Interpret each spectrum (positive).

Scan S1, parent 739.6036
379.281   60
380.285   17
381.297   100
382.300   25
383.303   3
Ion formula C42H84NaO8+; adduct and structure open. Estimated probability 0.96. RT = 6.9 min.
Assigned peaks: m/z 381.297 C21H42NaO4+ | m/z 379.281 C21H40NaO4+

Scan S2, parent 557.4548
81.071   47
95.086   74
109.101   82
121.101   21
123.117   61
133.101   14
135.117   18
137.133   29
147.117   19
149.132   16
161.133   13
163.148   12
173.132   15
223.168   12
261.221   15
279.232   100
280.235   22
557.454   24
Ion formula C36H61O4+; adduct and structure open. Class: Fatty Acyls. Estimated probability 1.00. RT = 6.1 min.
Assigned peaks: m/z 557.454 C36H61O4+ (precursor) | m/z 279.232 C18H31O2+ | m/z 261.221 C18H29O+ | m/z 223.168 C14H23O2+ | m/z 173.132 C13H17+ | m/z 163.148 C12H19+ | m/z 161.133 C12H17+ | m/z 149.132 C11H17+ | m/z 147.117 C11H15+ | m/z 137.133 C10H17+ | m/z 133.101 C10H13+ | m/z 123.117 C9H15+ | m/z 109.101 C8H13+ | m/z 95.086 C7H11+ | m/z 81.071 C6H9+

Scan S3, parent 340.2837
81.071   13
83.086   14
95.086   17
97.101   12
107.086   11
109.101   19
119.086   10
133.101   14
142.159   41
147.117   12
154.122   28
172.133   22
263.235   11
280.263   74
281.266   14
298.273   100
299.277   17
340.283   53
Ion formula C20H38NO3+; adduct and structure open. Class: Fatty Acyls. Estimated probability 1.00. RT = 5.8 min.
Assigned peaks: m/z 340.283 C20H38NO3+ (precursor) | m/z 298.273 C18H36NO2+ (C2H2O lost) | m/z 280.263 C18H34NO+ (C2H4O2 lost) | m/z 172.133 C9H18NO2+ | m/z 154.122 C9H16NO+ | m/z 147.117 C11H15+ | m/z 142.159 C9H20N+ | m/z 133.101 C10H13+ | m/z 119.086 C9H11+ | m/z 109.101 C8H13+ | m/z 107.086 C8H11+ | m/z 97.101 C7H13+ | m/z 95.086 C7H11+ | m/z 83.086 C6H11+ | m/z 81.071 C6H9+

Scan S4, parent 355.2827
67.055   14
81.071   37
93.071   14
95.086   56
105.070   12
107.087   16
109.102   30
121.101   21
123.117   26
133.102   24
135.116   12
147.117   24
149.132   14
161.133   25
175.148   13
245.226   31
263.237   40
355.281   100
[M+H]+ of C21H38O4. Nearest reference: MG 18:2; the fit is partial. RT = 6.1 min.
Assigned peaks: m/z 355.281 C21H39O4+ (precursor) | m/z 263.237 C18H31O+ (C3H8O3 lost) | m/z 245.226 C18H29+ | m/z 175.148 C13H19+ | m/z 161.133 C12H17+ | m/z 149.132 C11H17+ | m/z 147.117 C11H15+ | m/z 133.102 C10H13+ | m/z 123.117 C9H15+ | m/z 109.102 C8H13+ | m/z 107.087 C8H11+ | m/z 105.070 C8H9+ | m/z 95.086 C7H11+ | m/z 93.071 C7H9+ | m/z 81.071 C6H9+

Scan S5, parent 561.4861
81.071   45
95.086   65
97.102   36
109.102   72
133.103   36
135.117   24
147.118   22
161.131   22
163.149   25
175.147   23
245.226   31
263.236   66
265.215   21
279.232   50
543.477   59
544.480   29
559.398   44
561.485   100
Ion formula C36H65O4+; adduct and structure open. Class: Fatty Acyls. Estimated probability 0.99. RT = 6.7 min.
Assigned peaks: m/z 561.485 C36H65O4+ (precursor) | m/z 543.477 C36H63O3+ (H2O lost) | m/z 279.232 C18H31O2+ | m/z 265.215 C17H29O2+ | m/z 263.236 C18H31O+ | m/z 245.226 C18H29+ | m/z 175.147 C13H19+ | m/z 163.149 C12H19+ | m/z 147.118 C11H15+ | m/z 109.102 C8H13+ | m/z 97.102 C7H13+ | m/z 95.086 C7H11+ | m/z 81.071 C6H9+

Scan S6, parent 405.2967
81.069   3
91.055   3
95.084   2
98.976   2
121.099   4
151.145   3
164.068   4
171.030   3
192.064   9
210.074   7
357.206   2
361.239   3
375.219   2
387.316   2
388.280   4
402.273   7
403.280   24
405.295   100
No annotation. RT = 6.3 min

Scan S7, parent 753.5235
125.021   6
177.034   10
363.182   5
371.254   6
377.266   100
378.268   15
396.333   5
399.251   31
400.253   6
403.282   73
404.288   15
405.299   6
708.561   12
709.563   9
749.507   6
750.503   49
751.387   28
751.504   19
Unassigned. RT = 6.8 min

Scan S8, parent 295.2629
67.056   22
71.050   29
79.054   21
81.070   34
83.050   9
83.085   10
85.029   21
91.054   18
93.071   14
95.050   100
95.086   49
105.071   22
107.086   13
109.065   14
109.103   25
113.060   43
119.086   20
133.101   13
Ion formula C19H35O2+; adduct and structure open. Estimated probability 1.00. RT = 6.7 min.
Assigned peaks: m/z 133.101 C10H13+ | m/z 119.086 C9H11+ | m/z 113.060 C6H9O2+ | m/z 109.065 C7H9O+ | m/z 107.086 C8H11+ | m/z 105.071 C8H9+ | m/z 95.086 C7H11+ | m/z 95.050 C6H7O+ | m/z 93.071 C7H9+ | m/z 91.054 C7H7+ | m/z 85.029 C4H5O2+ | m/z 83.085 C6H11+ | m/z 83.050 C5H7O+ | m/z 81.070 C6H9+ | m/z 79.054 C6H7+ | m/z 71.050 C4H7O+

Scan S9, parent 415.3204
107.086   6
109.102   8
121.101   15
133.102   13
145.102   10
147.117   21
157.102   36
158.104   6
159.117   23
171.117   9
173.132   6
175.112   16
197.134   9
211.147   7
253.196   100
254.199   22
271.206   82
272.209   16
C27H42O3, seen as [M+H]+. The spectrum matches diosgenin, CC1CCC2(OC1)OC1CC3C4CC=C5CC(O)CCC5(C)C4CCC3(C)C1C2C (MSI level 2). Belongs to Lipids and lipid-like molecules / Prenol lipids. RT = 6.9 min.
Assigned peaks: m/z 271.206 C19H27O+ | m/z 253.196 C19H25+ | m/z 211.147 C16H19+ | m/z 197.134 C15H17+ | m/z 175.112 C12H15O+ | m/z 173.132 C13H17+ | m/z 171.117 C13H15+ | m/z 159.117 C12H15+ | m/z 157.102 C12H13+ | m/z 147.117 C11H15+ | m/z 145.102 C11H13+ | m/z 133.102 C10H13+ | m/z 109.102 C8H13+ | m/z 107.086 C8H11+

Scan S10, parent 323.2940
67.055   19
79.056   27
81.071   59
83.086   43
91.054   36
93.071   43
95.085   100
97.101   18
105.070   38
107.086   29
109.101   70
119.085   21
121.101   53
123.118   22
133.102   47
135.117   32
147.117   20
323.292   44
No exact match. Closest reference: FA 20:2 ([M+H]+ 309.2788), shifted by +14.0157 (+CH2). 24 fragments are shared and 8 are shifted. Ion C21H39O2+, neutral C21H38O2. Likely change: one more CH2 (methylated form or homolog). Treat the relationship as a lead only. RT = 6.5 min.
Assigned peaks: m/z 323.292 C21H39O2+ (precursor) | m/z 147.117 C11H15+ | m/z 133.102 C10H13+ | m/z 123.118 C9H15+ | m/z 119.085 C9H11+ | m/z 109.101 C8H13+ | m/z 107.086 C8H11+ | m/z 105.070 C8H9+ | m/z 97.101 C7H13+ | m/z 95.085 C7H11+ | m/z 93.071 C7H9+ | m/z 91.054 C7H7+ | m/z 83.086 C6H11+ | m/z 81.071 C6H9+ | m/z 67.055 C5H7+

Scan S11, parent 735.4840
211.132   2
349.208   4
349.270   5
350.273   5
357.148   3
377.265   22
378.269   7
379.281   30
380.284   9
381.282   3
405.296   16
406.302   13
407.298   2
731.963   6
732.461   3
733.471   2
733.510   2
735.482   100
No confident match or formula. RT = 6.5 min

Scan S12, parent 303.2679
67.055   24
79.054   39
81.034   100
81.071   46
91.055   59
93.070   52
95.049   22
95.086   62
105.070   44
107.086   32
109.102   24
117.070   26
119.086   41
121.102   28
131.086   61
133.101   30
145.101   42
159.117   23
Ion formula C21H35O+; adduct and structure open. Estimated probability 1.00. RT = 6.6 min.
Assigned peaks: m/z 159.117 C12H15+ | m/z 145.101 C11H13+ | m/z 133.101 C10H13+ | m/z 131.086 C10H11+ | m/z 119.086 C9H11+ | m/z 117.070 C9H9+ | m/z 109.102 C8H13+ | m/z 107.086 C8H11+ | m/z 105.070 C8H9+ | m/z 95.086 C7H11+ | m/z 95.049 C6H7O+ | m/z 93.070 C7H9+ | m/z 91.055 C7H7+ | m/z 81.071 C6H9+ | m/z 81.034 C5H5O+ | m/z 79.054 C6H7+ | m/z 67.055 C5H7+

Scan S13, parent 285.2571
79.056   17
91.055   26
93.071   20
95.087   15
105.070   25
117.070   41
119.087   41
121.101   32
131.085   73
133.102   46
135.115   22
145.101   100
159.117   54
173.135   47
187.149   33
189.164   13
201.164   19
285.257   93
Ion formula C21H33+; adduct and structure open. Possibly formed in the source. Estimated probability 1.00. RT = 6.7 min.
Assigned peaks: m/z 285.257 C21H33+ (precursor) | m/z 201.164 C15H21+ (C6H12 lost) | m/z 189.164 C14H21+ (C7H12 lost) | m/z 187.149 C14H19+ (C7H14 lost) | m/z 159.117 C12H15+ | m/z 145.101 C11H13+ | m/z 133.102 C10H13+ | m/z 131.085 C10H11+ | m/z 119.087 C9H11+ | m/z 117.070 C9H9+ | m/z 105.070 C8H9+ | m/z 93.071 C7H9+ | m/z 91.055 C7H7+ | m/z 79.056 C6H7+

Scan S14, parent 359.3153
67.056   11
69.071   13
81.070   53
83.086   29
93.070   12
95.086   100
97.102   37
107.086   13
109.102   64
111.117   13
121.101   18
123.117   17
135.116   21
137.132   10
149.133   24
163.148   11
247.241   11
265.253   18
C21H43O4+; most likely C21H42O4 as [M+H]+. No structure assigned. Class: Fatty Acyls. Estimated probability 0.92. RT = 6.9 min.
Candidates for C21H42O4 [M+H]+, with the chance of each: 19% CCCCCCCCCCCCCCCC(O)CC(O)COC(C)=O (in silico) | 3% methyl 3,8-dihydroxyicosanoate, CCCCCCCCCCCCC(O)CCCCC(O)CC(=O)OC | 78% other
Assigned peaks: m/z 265.253 C18H33O+ (C3H10O3 lost) | m/z 247.241 C18H31+ | m/z 163.148 C12H19+ | m/z 149.133 C11H17+ | m/z 137.132 C10H17+ | m/z 123.117 C9H15+ | m/z 111.117 C8H15+ | m/z 109.102 C8H13+ | m/z 107.086 C8H11+ | m/z 97.102 C7H13+ | m/z 95.086 C7H11+ | m/z 93.070 C7H9+ | m/z 83.086 C6H11+ | m/z 81.070 C6H9+ | m/z 69.071 C5H9+ | m/z 67.056 C5H7+

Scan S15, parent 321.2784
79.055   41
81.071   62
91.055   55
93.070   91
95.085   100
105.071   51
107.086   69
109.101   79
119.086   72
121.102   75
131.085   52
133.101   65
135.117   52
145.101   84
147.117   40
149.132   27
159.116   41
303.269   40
Ion formula C21H37O2+; adduct and structure open. Estimated probability 1.00. RT = 6.6 min.
Assigned peaks: m/z 303.269 C21H35O+ (H2O lost) | m/z 159.116 C12H15+ | m/z 149.132 C11H17+ | m/z 147.117 C11H15+ | m/z 145.101 C11H13+ | m/z 133.101 C10H13+ | m/z 131.085 C10H11+ | m/z 119.086 C9H11+ | m/z 109.101 C8H13+ | m/z 107.086 C8H11+ | m/z 105.071 C8H9+ | m/z 95.085 C7H11+ | m/z 93.070 C7H9+ | m/z 91.055 C7H7+ | m/z 81.071 C6H9+ | m/z 79.055 C6H7+

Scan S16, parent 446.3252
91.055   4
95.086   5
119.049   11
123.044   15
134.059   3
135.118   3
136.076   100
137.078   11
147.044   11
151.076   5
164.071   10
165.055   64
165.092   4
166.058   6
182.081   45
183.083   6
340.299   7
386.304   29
Ion formula C27H44NO4+; adduct and structure open. Class: Carboxylic acids and derivatives. Estimated probability 1.00. RT = 6.3 min.
Assigned peaks: m/z 386.304 C25H40NO2+ (C2H4O2 lost) | m/z 340.299 C24H38N+ | m/z 182.081 C9H12NO3+ | m/z 165.092 C10H13O2+ | m/z 165.055 C9H9O3+ | m/z 164.071 C9H10NO2+ | m/z 151.076 C9H11O2+ | m/z 147.044 C9H7O2+ | m/z 136.076 C8H10NO+ | m/z 123.044 C7H7O2+ | m/z 119.049 C8H7O+ | m/z 95.086 C7H11+

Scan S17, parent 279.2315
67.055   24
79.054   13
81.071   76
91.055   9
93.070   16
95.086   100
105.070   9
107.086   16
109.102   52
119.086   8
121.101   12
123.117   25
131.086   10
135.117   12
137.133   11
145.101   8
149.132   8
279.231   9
[M+H]+ of FA 18:3, C18H30O2; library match, given at the level the spectrum supports. (fatty acid). RT = 6.1 min.
Assigned peaks: m/z 279.231 C18H31O2+ (precursor) | m/z 149.132 C11H17+ | m/z 145.101 C11H13+ | m/z 137.133 C10H17+ | m/z 131.086 C10H11+ | m/z 123.117 C9H15+ | m/z 119.086 C9H11+ | m/z 109.102 C8H13+ | m/z 107.086 C8H11+ | m/z 105.070 C8H9+ | m/z 95.086 C7H11+ | m/z 93.070 C7H9+ | m/z 91.055 C7H7+ | m/z 81.071 C6H9+ | m/z 79.054 C6H7+ | m/z 67.055 C5H7+

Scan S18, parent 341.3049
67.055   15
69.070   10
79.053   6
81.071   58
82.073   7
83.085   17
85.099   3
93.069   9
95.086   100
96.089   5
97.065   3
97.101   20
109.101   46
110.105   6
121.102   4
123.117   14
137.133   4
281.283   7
Ion formula C21H41O3+; adduct and structure open. Estimated probability 0.99. RT = 6.9 min.
Assigned peaks: m/z 281.283 C19H37O+ (C2H4O2 lost) | m/z 137.133 C10H17+ | m/z 123.117 C9H15+ | m/z 109.101 C8H13+ | m/z 97.101 C7H13+ | m/z 95.086 C7H11+ | m/z 93.069 C7H9+ | m/z 83.085 C6H11+ | m/z 81.071 C6H9+ | m/z 79.053 C6H7+ | m/z 69.070 C5H9+ | m/z 67.055 C5H7+

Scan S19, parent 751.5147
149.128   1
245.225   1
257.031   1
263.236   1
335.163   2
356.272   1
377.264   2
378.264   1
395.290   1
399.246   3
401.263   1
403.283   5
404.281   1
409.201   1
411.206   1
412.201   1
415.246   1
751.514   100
Not annotated. RT = 6.1 min

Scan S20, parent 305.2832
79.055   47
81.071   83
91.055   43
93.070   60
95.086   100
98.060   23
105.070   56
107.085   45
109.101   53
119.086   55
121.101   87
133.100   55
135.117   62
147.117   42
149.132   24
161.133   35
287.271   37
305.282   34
Ion formula C21H37O+; adduct and structure open. Estimated probability 1.00. RT = 5.8 min.
Assigned peaks: m/z 305.282 C21H37O+ (precursor) | m/z 161.133 C12H17+ | m/z 149.132 C11H17+ | m/z 147.117 C11H15+ | m/z 133.100 C10H13+ | m/z 119.086 C9H11+ | m/z 109.101 C8H13+ | m/z 107.085 C8H11+ | m/z 105.070 C8H9+ | m/z 95.086 C7H11+ | m/z 93.070 C7H9+ | m/z 91.055 C7H7+ | m/z 81.071 C6H9+ | m/z 79.055 C6H7+

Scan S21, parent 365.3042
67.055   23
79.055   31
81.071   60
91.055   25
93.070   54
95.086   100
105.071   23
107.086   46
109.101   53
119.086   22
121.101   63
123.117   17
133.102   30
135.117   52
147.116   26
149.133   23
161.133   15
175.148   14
Ion formula C23H41O3+; adduct and structure open. Estimated probability 1.00. RT = 6.5 min.
Assigned peaks: m/z 175.148 C13H19+ | m/z 161.133 C12H17+ | m/z 149.133 C11H17+ | m/z 147.116 C11H15+ | m/z 133.102 C10H13+ | m/z 123.117 C9H15+ | m/z 119.086 C9H11+ | m/z 109.101 C8H13+ | m/z 107.086 C8H11+ | m/z 105.071 C8H9+ | m/z 95.086 C7H11+ | m/z 93.070 C7H9+ | m/z 91.055 C7H7+ | m/z 81.071 C6H9+ | m/z 79.055 C6H7+ | m/z 67.055 C5H7+

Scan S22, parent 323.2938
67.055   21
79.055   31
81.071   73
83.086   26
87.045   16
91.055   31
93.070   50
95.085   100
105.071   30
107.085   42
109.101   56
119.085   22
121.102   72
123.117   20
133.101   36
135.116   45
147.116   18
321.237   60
Ion formula C21H39O2+; adduct and structure open. Estimated probability 0.99. RT = 5.8 min.
Assigned peaks: m/z 147.116 C11H15+ | m/z 133.101 C10H13+ | m/z 123.117 C9H15+ | m/z 119.085 C9H11+ | m/z 109.101 C8H13+ | m/z 107.085 C8H11+ | m/z 105.071 C8H9+ | m/z 95.085 C7H11+ | m/z 93.070 C7H9+ | m/z 91.055 C7H7+ | m/z 87.045 C4H7O2+ | m/z 83.086 C6H11+ | m/z 81.071 C6H9+ | m/z 79.055 C6H7+ | m/z 67.055 C5H7+

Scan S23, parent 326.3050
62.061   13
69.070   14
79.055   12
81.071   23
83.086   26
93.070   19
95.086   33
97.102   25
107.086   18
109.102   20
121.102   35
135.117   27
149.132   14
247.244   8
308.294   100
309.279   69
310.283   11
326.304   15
Ion formula C20H40NO2+; adduct and structure open. Class: Organonitrogen compounds. Estimated probability 1.00. RT = 6.1 min.
Assigned peaks: m/z 326.304 C20H40NO2+ (precursor) | m/z 309.279 C20H37O2+ (NH3 lost) | m/z 308.294 C20H38NO+ (H2O lost) | m/z 247.244 C18H31+ (C2H9NO2 lost) | m/z 149.132 C11H17+ | m/z 109.102 C8H13+ | m/z 107.086 C8H11+ | m/z 97.102 C7H13+ | m/z 95.086 C7H11+ | m/z 93.070 C7H9+ | m/z 83.086 C6H11+ | m/z 81.071 C6H9+ | m/z 79.055 C6H7+ | m/z 69.070 C5H9+ | m/z 62.061 C2H8NO+

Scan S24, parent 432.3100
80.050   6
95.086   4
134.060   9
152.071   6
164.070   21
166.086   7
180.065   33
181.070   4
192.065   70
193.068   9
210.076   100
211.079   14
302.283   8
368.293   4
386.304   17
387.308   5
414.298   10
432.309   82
Ion formula C26H42NO4+; adduct and structure open. Estimated probability 0.98. RT = 6.5 min.
Assigned peaks: m/z 432.309 C26H42NO4+ (precursor) | m/z 414.298 C26H40NO3+ (H2O lost) | m/z 386.304 C25H40NO2+ (CH2O2 lost) | m/z 210.076 C10H12NO4+ | m/z 192.065 C10H10NO3+ | m/z 180.065 C9H10NO3+ | m/z 166.086 C9H12NO2+ | m/z 164.070 C9H10NO2+ | m/z 152.071 C8H10NO2+ | m/z 134.060 C8H8NO+ | m/z 95.086 C7H11+ | m/z 80.050 C5H6N+

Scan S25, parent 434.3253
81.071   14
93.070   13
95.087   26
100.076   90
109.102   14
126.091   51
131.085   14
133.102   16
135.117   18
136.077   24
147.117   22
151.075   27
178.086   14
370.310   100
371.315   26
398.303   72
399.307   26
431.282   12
Best ion formula, uncertain: C26H44NO4+. Estimated probability 0.83. RT = 6.0 min.
Assigned peaks: m/z 398.303 C26H40NO2+ (2 H2O lost) | m/z 370.310 C25H40NO+ (CH2O2 + H2O lost) | m/z 178.086 C10H12NO2+ | m/z 151.075 C9H11O2+ | m/z 147.117 C11H15+ | m/z 136.077 C8H10NO+ | m/z 133.102 C10H13+ | m/z 131.085 C10H11+ | m/z 126.091 C7H12NO+ | m/z 109.102 C8H13+ | m/z 100.076 C5H10NO+ | m/z 95.087 C7H11+ | m/z 93.070 C7H9+ | m/z 81.071 C6H9+

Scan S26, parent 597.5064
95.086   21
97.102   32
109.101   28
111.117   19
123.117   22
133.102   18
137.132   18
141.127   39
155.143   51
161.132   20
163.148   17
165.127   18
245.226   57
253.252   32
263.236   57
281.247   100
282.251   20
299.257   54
Ion formula C36H69O6+; adduct and structure open. Estimated probability 0.93. RT = 5.8 min.
Assigned peaks: m/z 299.257 C18H35O3+ | m/z 281.247 C18H33O2+ | m/z 263.236 C18H31O+ | m/z 253.252 C17H33O+ | m/z 245.226 C18H29+ | m/z 165.127 C11H17O+ | m/z 163.148 C12H19+ | m/z 161.132 C12H17+ | m/z 155.143 C10H19O+ | m/z 141.127 C9H17O+ | m/z 137.132 C10H17+ | m/z 133.102 C10H13+ | m/z 123.117 C9H15+ | m/z 111.117 C8H15+ | m/z 109.101 C8H13+ | m/z 97.102 C7H13+ | m/z 95.086 C7H11+

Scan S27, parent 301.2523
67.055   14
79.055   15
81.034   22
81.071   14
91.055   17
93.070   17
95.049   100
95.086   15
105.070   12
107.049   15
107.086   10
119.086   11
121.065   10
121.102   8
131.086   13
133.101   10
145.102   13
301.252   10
Ion formula C21H33O+; adduct and structure open. Estimated probability 0.99. RT = 6.3 min.
Assigned peaks: m/z 301.252 C21H33O+ (precursor) | m/z 145.102 C11H13+ | m/z 133.101 C10H13+ | m/z 131.086 C10H11+ | m/z 121.065 C8H9O+ | m/z 119.086 C9H11+ | m/z 107.086 C8H11+ | m/z 107.049 C7H7O+ | m/z 105.070 C8H9+ | m/z 95.086 C7H11+ | m/z 95.049 C6H7O+ | m/z 93.070 C7H9+ | m/z 91.055 C7H7+ | m/z 81.071 C6H9+ | m/z 81.034 C5H5O+ | m/z 79.055 C6H7+ | m/z 67.055 C5H7+

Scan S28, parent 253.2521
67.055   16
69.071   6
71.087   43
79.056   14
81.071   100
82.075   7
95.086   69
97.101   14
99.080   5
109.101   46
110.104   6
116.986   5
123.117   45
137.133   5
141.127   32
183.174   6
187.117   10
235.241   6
Ion formula C17H33O+; adduct and structure open. Estimated probability 0.99. RT = 5.8 min.
Assigned peaks: m/z 235.241 C17H31+ (H2O lost) | m/z 183.174 C12H23O+ (C5H10 lost) | m/z 141.127 C9H17O+ | m/z 137.133 C10H17+ | m/z 123.117 C9H15+ | m/z 109.101 C8H13+ | m/z 99.080 C6H11O+ | m/z 97.101 C7H13+ | m/z 95.086 C7H11+ | m/z 81.071 C6H9+ | m/z 79.056 C6H7+ | m/z 71.087 C5H11+ | m/z 69.071 C5H9+ | m/z 67.055 C5H7+

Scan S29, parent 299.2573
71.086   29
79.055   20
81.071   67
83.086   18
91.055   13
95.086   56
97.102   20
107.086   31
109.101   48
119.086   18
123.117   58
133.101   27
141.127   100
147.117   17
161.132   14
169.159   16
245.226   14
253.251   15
Ion formula C18H35O3+; adduct and structure open. Class: Fatty Acyls. Estimated probability 1.00. RT = 5.7 min.
Assigned peaks: m/z 245.226 C18H29+ (3 H2O lost) | m/z 169.159 C11H21O+ | m/z 161.132 C12H17+ | m/z 147.117 C11H15+ | m/z 141.127 C9H17O+ | m/z 133.101 C10H13+ | m/z 123.117 C9H15+ | m/z 119.086 C9H11+ | m/z 109.101 C8H13+ | m/z 107.086 C8H11+ | m/z 97.102 C7H13+ | m/z 95.086 C7H11+ | m/z 91.055 C7H7+ | m/z 83.086 C6H11+ | m/z 81.071 C6H9+ | m/z 79.055 C6H7+ | m/z 71.086 C5H11+
